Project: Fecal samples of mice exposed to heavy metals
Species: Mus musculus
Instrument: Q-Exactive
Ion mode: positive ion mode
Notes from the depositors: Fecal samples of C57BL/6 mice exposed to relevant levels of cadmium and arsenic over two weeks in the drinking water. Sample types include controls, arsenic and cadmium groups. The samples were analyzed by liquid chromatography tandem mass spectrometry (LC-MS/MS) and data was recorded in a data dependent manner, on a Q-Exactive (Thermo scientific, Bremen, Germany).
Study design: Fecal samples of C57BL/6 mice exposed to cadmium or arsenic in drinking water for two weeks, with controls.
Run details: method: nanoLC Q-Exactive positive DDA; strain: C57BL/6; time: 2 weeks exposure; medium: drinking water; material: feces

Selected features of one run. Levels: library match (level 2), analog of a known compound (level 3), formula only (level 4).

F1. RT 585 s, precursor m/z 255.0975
255.0979 1.00 precursor
209.0927 0.67 C10H13N2O3+ (CH2O2 lost)
219.1382 0.19
181.0979 0.18 C9H13N2O2+ (C2H2O3 lost)
237.1478 0.11
69.0708 0.11 C5H9+ (C6H6N2O5 lost)
81.0706 0.09 C6H9+ (C5H6N2O5 lost)
159.1172 0.09
201.1279 0.08
227.1033 0.08 C10H15N2O4+ (CO lost)
Assignment: Tentative composition C11H15N2O5+.

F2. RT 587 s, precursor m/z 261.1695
161.1326 1.00 C12H17+ (CH8O5 lost)
207.1381 0.64 C13H19O2+ (3 H2O lost)
225.1486 0.39 C13H21O3+ (2 H2O lost)
119.0858 0.28 C9H11+ (C4H14O5 lost)
189.1276 0.27 C13H17O+ (H8O4 lost)
155.0704 0.26
107.0859 0.25 C8H11+ (C5H14O5 lost)
121.1015 0.21 C9H13+ (C4H12O5 lost)
179.1433 0.20 C12H19O+ (CH6O4 lost)
151.0755 0.16
Assignment: C13H25O5+; most likely C13H24O5 as [M+H]+. No structure assigned.

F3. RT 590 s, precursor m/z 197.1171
113.0601 1.00 C6H9O2+ (C5H8O lost)
137.0964 0.84 C9H13O+ (C2H4O2 lost)
133.1015 0.77 C10H13+ (CH2O2 + H2O lost)
197.1174 0.60 precursor
179.1069 0.39 C11H15O2+ (H2O lost)
83.0498 0.35 C5H7O+ (C6H10O2 lost)
151.0393 0.32
109.1016 0.29 C8H13+ (C3H4O3 lost)
109.0653 0.21 C7H9O+ (C4H8O2 lost)
141.0549 0.19 C7H9O3+ (C4H8 lost)
Assignment: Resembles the [M+H-H2O]+ spectrum of 3-hydroxy-4-decenoic acid (CCCCCC=CC(O)CC(=O)O, m/z 169.1223); the precursor differs by +CO. That gives C11H17O3+. The formula is firmer than the structure.

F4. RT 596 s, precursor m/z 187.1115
95.0862 1.00 C7H11+ (C6H4O lost)
187.1121 0.89 precursor
123.0809 0.48 C8H11O+ (C5H4 lost)
159.0809 0.38 C11H11O+ (C2H4 lost)
123.1172 0.33
141.0913 0.29
109.0653 0.27 C7H9O+ (C6H6 lost)
81.0706 0.26 C6H9+ (C7H6O lost)
109.1016 0.21
151.0757 0.17
Assignment: Tentative composition C13H15O+.

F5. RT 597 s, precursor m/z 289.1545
188.0710 1.00 C11H10NO2+ (C5H11NO lost)
146.0604 0.38 C9H8NO+ (C7H13NO2 lost)
132.0811 0.24 C9H10N+ (C7H11NO3 lost)
243.1498 0.24 C15H19N2O+ (CH2O2 lost)
289.1548 0.14 precursor
158.0820 0.13 C7H12NO3+ (C9H9N lost)
86.0971 0.13
150.0918 0.10
235.1332 0.07
84.0815 0.07
Assignment: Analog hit: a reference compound | CC(O)CNC(Cc1c[nH]c2ccccc12)C(=O)O | [M+H]+ | delta +26.0157 | +C2H2. So [M+H]+ of C16H20N2O3. Treat the relationship as a lead only.

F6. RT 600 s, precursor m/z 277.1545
136.0759 1.00 C8H10NO+ (C7H11NO2 lost)
86.0971 0.30 C5H12N+ (C10H9NO3 lost)
107.0496 0.22 C7H7O+ (C8H14N2O2 lost)
171.1131 0.18 C8H15N2O2+ (C7H6O lost)
277.1555 0.13 precursor
249.1603 0.11 C14H21N2O2+ (CO lost)
204.1388 0.11 C13H18NO+ (C2H3NO2 lost)
232.1335 0.07 C14H18NO2+ (CH3NO lost)
114.0918 0.05 C6H12NO+ (C9H9NO2 lost)
84.0815 0.04 C5H10N+ (C10H11NO3 lost)
Assignment: [M+H]+ of C15H20N2O3. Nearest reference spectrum Cyclo(Tyr-Leu), CC(C)CC1NC(=O)C(Cc2ccc(O)cc2)NC1=O; the fit is partial, so an isomer is as likely.

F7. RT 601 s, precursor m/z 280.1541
88.0399 1.00 C3H6NO2+ (C12H16O2 lost)
144.1022 0.87 C7H14NO2+ (C8H8O2 lost)
234.1492 0.49 C14H20NO2+ (CH2O2 lost)
188.1439 0.21 C13H18N+ (C2H4O4 lost)
120.0812 0.19 C8H10N+ (C7H12O4 lost)
86.0971 0.18 C5H12N+ (C10H10O4 lost)
280.1553 0.16 precursor
149.0237 0.14 C8H5O3+ (C7H17NO lost)
98.0970 0.12 C6H12N+ (C9H10O4 lost)
116.1074 0.12 C6H14NO+ (C9H8O3 lost)
Assignment: Ion formula C15H22NO4+; adduct and structure open.

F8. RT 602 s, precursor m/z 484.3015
484.3028 1.00 precursor
156.0771 0.34 C6H10N3O2+
438.2973 0.21 C23H40N3O5+ (CH2O2 lost)
110.0718 0.21 C5H8N3+
466.2928 0.18 C24H40N3O6+ (H2O lost)
420.2866 0.07 C23H38N3O4+ (CH2O2 + H2O lost)
440.3135 0.04 C23H42N3O5+ (CO2 lost)
112.0874 0.03 C5H10N3+
293.2120 0.03 C18H29O3+ (C6H13N3O4 lost)
95.0610 0.02 C5H7N2+
Assignment: Tentative composition C24H42N3O7+. This ion alone may not settle the call.

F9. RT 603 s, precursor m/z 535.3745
535.3760 1.00 precursor
517.3656 0.44 C30H49N2O5+ (H2O lost)
130.0867 0.26 C6H12NO2+
84.0815 0.19 C5H10N+
353.2483 0.15
406.2962 0.13 C24H40NO4+ (C6H11NO2 lost)
388.2857 0.10 C24H38NO3+ (C6H13NO3 lost)
499.3550 0.08 C30H47N2O4+ (2 H2O lost)
371.2591 0.07 C24H35O3+ (C6H16N2O3 lost)
181.0501 0.06 C9H9O4+
Assignment: C30H51N2O6+; most likely C30H50N2O6 as [M+H]+. No structure assigned. Class: Steroids and steroid derivatives.

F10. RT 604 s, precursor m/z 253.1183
196.0974 1.00 C10H14NO3+ (C2H3NO lost)
207.1134 0.87 C11H15N2O2+ (CH2O2 lost)
168.1023 0.81 C9H14NO2+ (C3H3NO2 lost)
253.1191 0.59 precursor
133.1015 0.11 C10H13+ (C2H4N2O4 lost)
195.1001 0.09
235.1085 0.09 C12H15N2O3+ (H2O lost)
175.1121 0.08
93.0705 0.08 C7H9+ (C5H8N2O4 lost)
217.1230 0.07
Assignment: C12H17N2O4+; most likely C12H16N2O4 as [M+H]+. No structure assigned.
Possible structures for C12H16N2O4 [M+H]+ (probability): CCCCc1cnc(C(=O)NCC(=O)O)c(O)c1 (in silico) 0.11; CC(O)CCc1ccc(C(=O)NCC(=O)O)nc1 (in silico) 0.03; something else 0.86

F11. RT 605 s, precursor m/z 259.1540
223.1331 1.00 C13H19O3+ (2 H2O lost)
177.1277 0.68 C12H17O+ (CH6O4 lost)
205.1228 0.47 C13H17O2+ (3 H2O lost)
195.1384 0.38 C12H19O2+ (CH2O2 + H2O lost)
159.1171 0.31 C12H15+ (CH8O5 lost)
123.0808 0.28 C8H11O+ (C5H12O4 lost)
121.1016 0.21 C9H13+ (C4H10O5 lost)
135.1172 0.20 C10H15+ (C3H8O5 lost)
139.0756 0.19 C8H11O2+ (C5H12O3 lost)
149.1328 0.19 C11H17+ (C2H6O5 lost)
Assignment: Formula only (level 4): C13H22O5, [M+H]+.

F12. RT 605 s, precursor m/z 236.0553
208.0607 1.00 C10H10NO4+ (CO lost)
236.0557 0.74 precursor
218.0815 0.40
162.0552 0.05 C9H8NO2+ (C2H2O3 lost)
221.0321 0.05
192.0660 0.04 C10H10NO3+ (CO2 lost)
190.0498 0.03
209.0644 0.03
134.0603 0.02
165.0913 0.02
Assignment: C11H10NO5+; most likely C11H9NO5 as [M+H]+. No structure assigned.

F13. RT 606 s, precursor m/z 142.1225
97.1018 1.00 C7H13+ (CH3NO lost)
83.0863 0.78 C6H11+ (C2H5NO lost)
142.1230 0.57 precursor
125.0965 0.55 C8H13O+ (NH3 lost)
55.0552 0.53 C4H7+ (C4H9NO lost)
97.0654 0.40 C6H9O+ (C2H7N lost)
69.0707 0.34 C5H9+ (C3H7NO lost)
125.0601 0.19
107.0861 0.19 C8H11+ (H2O + NH3 lost)
81.0705 0.14 C6H9+ (C2H7NO lost)
Assignment: Tentative composition C8H16NO+.

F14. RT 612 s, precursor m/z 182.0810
164.0709 1.00 C9H10NO2+ (H2O lost)
136.0760 0.49 C8H10NO+ (CH2O2 lost)
121.1017 0.12
123.0809 0.07 C8H11O+ (CHNO2 lost)
123.0445 0.06 C7H7O2+ (C2H5NO lost)
125.0966 0.05
165.0550 0.05 C9H9O3+ (NH3 lost)
70.0660 0.05 C4H8N+ (C5H4O3 lost)
109.1017 0.05
182.0803 0.04 precursor
Assignment: Ion formula C9H12NO3+; adduct and structure open.

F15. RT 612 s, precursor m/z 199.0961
140.0470 1.00 C7H8O3+•
155.0705 0.39 C8H11O3+ (C2H4O lost)
153.0913 0.24 C9H13O2+ (CH2O2 lost)
123.0444 0.20 C7H7O2+ (C3H8O2 lost)
95.0497 0.19 C6H7O+ (C4H8O3 lost)
125.0965 0.11
139.0393 0.10 C7H7O3+ (C3H8O lost)
181.0862 0.07 C10H13O3+ (H2O lost)
181.0499 0.06
123.0808 0.06
Assignment: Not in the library, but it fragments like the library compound (COc1cc(O)c(C(C)=O)cc1OC) offset by +2.0157 = +H2. So [M+H]+ of C10H14O4. The formula is firmer than the structure.

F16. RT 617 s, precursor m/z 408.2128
86.0971 1.00 C5H12N+
120.0812 0.25 C8H10N+
355.2639 0.11
243.1345 0.09 C11H19N2O4+ (C9H11NO2 lost)
279.1710 0.08 C15H23N2O3+ (C5H7NO3 lost)
166.0864 0.07 C9H12NO2+
390.2927 0.06
182.0815 0.04
372.2909 0.04
69.0707 0.03
Assignment: C20H30N3O6+; most likely C20H29N3O6 as [M+H]+. No structure assigned.
Possible structures for C20H29N3O6 [M+H]+ (probability): CC(C)CC(NC(=O)CCC(N)C(=O)O)C(=O)NC(Cc1ccccc1)C(=O)O (in silico) 0.20; CCC(C)C(NC(=O)CCC(N)C(=O)O)C(=O)NC(Cc1ccccc1)C(=O)O 0.12; something else 0.68

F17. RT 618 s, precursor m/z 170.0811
152.0707 1.00 C8H10NO2+ (H2O lost)
170.0812 0.35 precursor
110.0605 0.32 C6H8NO+ (C2H4O2 lost)
107.0860 0.04
111.0446 0.03
124.0760 0.03
109.0653 0.03
81.0706 0.02
153.0742 0.02
112.0478 0.02
Assignment: Ion formula C8H12NO3+; adduct and structure open.

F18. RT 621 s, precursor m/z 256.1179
198.1129 1.00 C10H16NO3+ (C2H2O2 lost)
210.1130 0.78 C11H16NO3+ (CH2O2 lost)
238.1077 0.58 C12H16NO4+ (H2O lost)
134.0967 0.54 C9H12N+ (C3H6O5 lost)
152.1073 0.50 C9H14NO+ (C3H4O4 lost)
256.1174 0.32 precursor
192.1019 0.31 C11H14NO2+ (CH2O2 + H2O lost)
181.0979 0.21
163.0755 0.20 C10H11O2+ (C2H7NO3 lost)
164.1072 0.18 C10H14NO+ (C2H4O4 lost)
Assignment: Tentative composition C12H18NO5+.

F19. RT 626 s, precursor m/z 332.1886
219.1383 1.00 C14H19O2+ (C2H11NO2S lost)
173.1329 0.59 C13H17+ (C3H13NO4S lost)
255.1595 0.55 C14H23O4+ (C2H7NS lost)
237.1488 0.51 C14H21O3+ (C2H9NOS lost)
201.1278 0.51 C14H17O+ (C2H13NO3S lost)
191.1434 0.39 C13H19O+ (C3H11NO3S lost)
209.1540 0.31 C13H21O2+ (C3H9NO2S lost)
181.0499 0.28 C9H9O4+ (C7H21NS lost)
95.0861 0.23 C7H11+
146.0451 0.21
Assignment: Ion formula C16H30NO4S+; adduct and structure open.

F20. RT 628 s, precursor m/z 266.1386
100.0762 1.00 C5H10NO+ (C9H10O3 lost)
118.0866 0.43 C5H12NO2+ (C9H8O2 lost)
107.0496 0.28 C7H7O+ (C7H13NO3 lost)
87.0447 0.06 C4H7O2+ (C10H13NO2 lost)
182.0500 0.05
266.1415 0.03 precursor
248.0968 0.02
162.0188 0.02
Assignment: Ion formula C14H20NO4+; adduct and structure open.

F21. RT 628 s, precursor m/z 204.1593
106.0868 1.00 C4H12NO2+ (C6H10O lost)
88.0764 0.62 C4H10NO+ (C6H12O2 lost)
86.0971 0.46 C5H12N+ (C5H10O3 lost)
158.1178 0.33 C8H16NO2+ (C2H6O lost)
143.1070 0.32 C8H15O2+ (C2H7NO lost)
169.0862 0.16
109.0653 0.14 C7H9O+ (C3H13NO2 lost)
70.0659 0.09 C4H8N+ (C6H14O3 lost)
87.0447 0.08 C4H7O2+ (C6H15NO lost)
81.0707 0.08 C6H9+ (C4H13NO3 lost)
Assignment: Ion formula C10H22NO3+; adduct and structure open. Class: Fatty Acyls.

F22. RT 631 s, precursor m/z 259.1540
223.1336 1.00 C13H19O3+ (2 H2O lost)
177.1278 0.85 C12H17O+ (CH6O4 lost)
195.1385 0.69 C12H19O2+ (CH2O2 + H2O lost)
205.1228 0.61 C13H17O2+ (3 H2O lost)
223.1449 0.42
159.1172 0.40 C12H15+ (CH8O5 lost)
149.1328 0.31 C11H17+ (C2H6O5 lost)
123.0809 0.29 C8H11O+ (C5H12O4 lost)
135.1172 0.26 C10H15+ (C3H8O5 lost)
154.1229 0.26
Assignment: C13H23O5+; most likely C13H22O5 as [M+H]+. No structure assigned.

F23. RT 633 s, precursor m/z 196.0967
196.0971 1.00 precursor
108.0813 0.57 C7H10N+ (C3H4O3 lost)
137.0600 0.17 C8H9O2+ (C2H5NO lost)
177.1642 0.06
136.0759 0.06 C8H10NO+ (C2H4O2 lost)
168.1022 0.06 C9H14NO2+ (CO lost)
123.0809 0.05 C8H11O+ (C2H3NO2 lost)
95.0862 0.05 C7H11+ (C3H3NO3 lost)
150.0914 0.05 C9H12NO+ (CH2O2 lost)
137.0963 0.04 C9H13O+ (CHNO2 lost)
Assignment: C10H14NO3+; most likely C10H13NO3 as [M+H]+. No structure assigned.

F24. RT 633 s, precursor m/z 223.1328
177.1277 1.00 C12H17O+ (CH2O2 lost)
159.1172 0.73
223.1323 0.73 precursor
123.0808 0.72 C8H11O+ (C5H8O2 lost)
149.0236 0.62
205.1227 0.62 C13H17O2+ (H2O lost)
107.0860 0.56 C8H11+ (C5H8O3 lost)
139.0756 0.56 C8H11O2+ (C5H8O lost)
95.0862 0.52 C7H11+ (C6H8O3 lost)
135.1171 0.47 C10H15+ (C3H4O3 lost)
Assignment: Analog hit: 2-(6-hydroxy-6-methyloctyl)-2H-furan-5-one | CCC(C)(O)CCCCCC1C=CC(=O)O1 | [M+H-H2O]+ | delta +13.9793 | +O -H2. Ion formula C13H19O3+. Treat the relationship as a lead only. May be an in-source fragment of F22.

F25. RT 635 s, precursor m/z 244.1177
167.0706 1.00 C9H11O3+ (C2H7NO2 lost)
209.0813 0.17 C11H13O4+ (H2O + NH3 lost)
177.0550 0.13 C10H9O3+ (CH9NO2 lost)
227.0913 0.04
191.1072 0.03
168.0740 0.02
149.0601 0.02
163.1120 0.02
97.0655 0.02
209.1143 0.02
Assignment: C11H18NO5+; most likely C11H14O5 as [M+NH4]+. No structure assigned.
Possible structures for C11H14O5 [M+NH4]+ (probability): 3-(3-methylfuran-2,5-diyl)-dipropionic acid, Cc1cc(CCC(=O)O)oc1CCC(=O)O 0.10; something else 0.90

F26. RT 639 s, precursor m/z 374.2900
88.0763 1.00 C4H10NO+
188.1651 0.21 C10H22NO2+ (C10H18O3 lost)
70.0660 0.12 C4H8N+
182.0535 0.08
86.0972 0.07 C5H12N+
181.0499 0.06
260.1863 0.05 C13H26NO4+ (C7H14O lost)
116.0711 0.04
62.0610 0.03
374.2909 0.02 precursor
Assignment: C20H40NO5+; most likely C20H39NO5 as [M+H]+. No structure assigned.

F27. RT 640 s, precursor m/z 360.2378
86.0971 1.00 C5H12N+
132.1023 0.98 C6H14NO2+
147.1171 0.79 C11H15+
133.1014 0.42 C10H13+
260.2014 0.35 C17H26NO+ (CH8O5 lost)
165.1278 0.25 C11H17O+ (C7H17NO5 lost)
151.1121 0.23 C10H15O+
175.1121 0.23 C12H15O+ (C6H19NO5 lost)
93.0705 0.20 C7H9+
306.2072 0.17 C18H28NO3+ (3 H2O lost)
Assignment: C18H34NO6+; most likely C18H33NO6 as [M+H]+. No structure assigned.

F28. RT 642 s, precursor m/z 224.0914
164.0708 1.00 C9H10NO2+ (C2H4O2 lost)
207.0656 0.31 C11H11O4+ (NH3 lost)
175.0393 0.20 C10H7O3+ (CH7NO lost)
224.0919 0.11 precursor
163.1121 0.05
83.0499 0.05 C5H7O+ (C6H7NO3 lost)
123.0809 0.05 C8H11O+ (C3H3NO3 lost)
206.0814 0.05 C11H12NO3+ (H2O lost)
147.0442 0.05 C9H7O2+ (C2H7NO2 lost)
93.0705 0.04 C7H9+ (C4H5NO4 lost)
Assignment: C11H14NO4+; most likely C11H13NO4 as [M+H]+. No structure assigned.

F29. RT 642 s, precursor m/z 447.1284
275.0557 1.00 C14H11O6+ (C8H12O4 lost)
217.0500 0.80 C12H9O4+
145.0651 0.53 C10H9O+
231.0655 0.40 C13H11O4+
118.0868 0.38
265.0866 0.28 C17H13O3+ (C5H10O7 lost)
325.1078 0.27 C19H17O5+ (C3H6O5 lost)
173.0601 0.24 C11H9O2+
297.1128 0.21 C18H17O4+ (C4H6O6 lost)
249.0764 0.21 C13H13O5+ (C9H10O5 lost)
Assignment: C22H23O10+; most likely C22H22O10 as [M+H]+. No structure assigned.
Possible structures for C22H22O10 [M+H]+ (probability): COc1cc(C2c3c(cc(OC)c(O)c3OC)C=C(C(=O)O)C2C(=O)O)cc(OC)c1O 0.11; COc1cc(C=C2C(=O)OC(c3cc(OC)c(O)c(OC)c3)C2C(=O)O)cc(OC)c1O 0.09; COC1=CC(=CC(C(=O)O)C(=Cc2cc(OC)c(O)c(OC)c2)C(=O)O)C=C(OC)C1=O 0.05; something else 0.75

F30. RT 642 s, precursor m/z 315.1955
269.1906 1.00 C19H25O+ (CH2O2 lost)
251.1800 0.39 C19H23+ (CH2O2 + H2O lost)
241.1955 0.28 C18H25+ (C2H2O3 lost)
297.1859 0.28 C20H25O2+ (H2O lost)
315.1969 0.24 precursor
156.1022 0.16
190.0503 0.16
124.0761 0.15
234.1493 0.13
211.1488 0.12 C16H19+ (C4H8O3 lost)
Assignment: Ion formula C20H27O3+; adduct and structure open. Class: Prenol lipids.

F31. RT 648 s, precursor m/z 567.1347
207.0655 1.00 C11H11O4+
175.0393 0.73 C10H7O3+
147.0444 0.13 C9H7O2+
119.0496 0.09 C8H7O+
151.0393 0.09 C8H7O3+
177.0551 0.08 C10H9O3+
145.0287 0.03
91.0549 0.03
Assignment: Ion C25H27O15+; neutral C25H26O15, RDBE 13; structure open.

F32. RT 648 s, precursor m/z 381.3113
72.0816 1.00 C4H10N+
89.1080 0.49 C4H13N2+
363.3016 0.40 C22H39N2O2+ (H2O lost)
346.2748 0.32 C22H36NO2+ (H2O + NH3 lost)
229.1956 0.14
328.2640 0.09 C22H34NO+ (2 H2O + NH3 lost)
257.1907 0.09
98.0607 0.09 C5H8NO+
213.1242 0.09 C10H17N2O3+ (C12H24 lost)
292.2278 0.09 C18H30NO2+ (C4H11NO lost)
Assignment: C22H41N2O3+; most likely C22H40N2O3 as [M+H]+. No structure assigned.
Possible structures for C22H40N2O3 [M+H]+ (probability): CCCCCC(O)C=CC1CCC(=O)C1CCCCC(=O)NCCCCN (in silico) 0.11; something else 0.89

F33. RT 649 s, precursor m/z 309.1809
126.0918 1.00 C7H12NO+ (C9H13NO3 lost)
291.1705 0.47 C16H23N2O3+ (H2O lost)
166.0867 0.32 C9H12NO2+ (C7H13NO2 lost)
174.0588 0.22
83.0863 0.19 C6H11+
169.0475 0.16
163.0734 0.15
132.0772 0.11
273.1858 0.09
81.0707 0.08 C6H9+
Assignment: C16H25N2O4+; most likely C16H24N2O4 as [M+H]+. No structure assigned.

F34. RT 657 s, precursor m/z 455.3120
437.3023 1.00 C24H41N2O5+ (H2O lost)
84.0815 0.47 C5H10N+
419.2917 0.33 C24H39N2O4+ (2 H2O lost)
455.3155 0.24 precursor
392.2804 0.20 C23H38NO4+ (CH5NO2 lost)
130.0867 0.20 C6H12NO2+
290.2121 0.15 C18H28NO2+ (C6H15NO4 lost)
70.0660 0.11 C4H8N+
308.2227 0.10 C18H30NO3+ (C6H13NO3 lost)
86.0972 0.10 C5H12N+
Assignment: C24H43N2O6+; most likely C24H42N2O6 as [M+H]+. No structure assigned.

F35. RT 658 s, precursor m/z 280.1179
130.0502 1.00 C5H8NO3+ (C9H10O2 lost)
148.0607 0.73 C5H10NO4+ (C9H8O lost)
105.0704 0.72 C8H9+ (C6H9NO5 lost)
84.0451 0.37 C4H6NO+ (C10H12O4 lost)
102.0555 0.31 C4H8NO2+ (C10H10O3 lost)
149.0237 0.30
133.0651 0.10 C9H9O+ (C5H9NO4 lost)
150.0271 0.08
234.1236 0.08
101.0603 0.06
Assignment: Level 2: C14H17NO5 | [M+H]+ | O=C(O)CCC(NC(=O)CCc1ccccc1)C(=O)O

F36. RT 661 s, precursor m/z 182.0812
118.0656 1.00 C8H8N+ (CH2O2 + H2O lost)
164.0709 0.72 C9H10NO2+ (H2O lost)
146.0604 0.17 C9H8NO+ (2 H2O lost)
182.0815 0.13 precursor
154.0503 0.06 C7H8NO3+ (C2H4 lost)
123.0446 0.05 C7H7O2+ (C2H5NO lost)
123.0810 0.04
136.0760 0.03
95.0498 0.03
91.0549 0.02
Assignment: C9H12NO3+; most likely C9H11NO3 as [M+H]+. No structure assigned.
Possible structures for C9H11NO3 [M+H]+ (probability): Threo-3-Phenylserine, NC(C(=O)O)C(O)c1ccccc1 0.13; something else 0.87

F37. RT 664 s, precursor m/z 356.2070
86.0971 1.00 C5H12N+
189.0915 0.84 C12H13O2+ (C6H17NO4 lost)
161.0964 0.78 C11H13O+ (C7H17NO5 lost)
132.1023 0.52 C6H14NO2+
274.1808 0.30 C17H24NO2+ (CH6O4 lost)
116.0711 0.28 C5H10NO2+
292.1914 0.28 C17H26NO3+ (CH2O2 + H2O lost)
147.0807 0.24 C10H11O+
119.0860 0.14 C9H11+
72.0816 0.12 C4H10N+
Assignment: Ion formula C18H30NO6+; adduct and structure open.

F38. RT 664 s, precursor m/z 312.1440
124.0761 1.00 C7H10NO+ (C8H12O5 lost)
166.0867 0.37 C9H12NO2+ (C6H10O4 lost)
234.1133 0.18 C13H16NO3+ (C2H6O3 lost)
138.0917 0.17 C8H12NO+ (C7H10O5 lost)
294.1352 0.16 C15H20NO5+ (H2O lost)
238.0948 0.14
276.1252 0.10 C15H18NO4+ (2 H2O lost)
248.1284 0.10 C14H18NO3+ (CH2O2 + H2O lost)
81.0706 0.08 C6H9+
237.0906 0.08
Assignment: Ion formula C15H22NO6+; adduct and structure open.
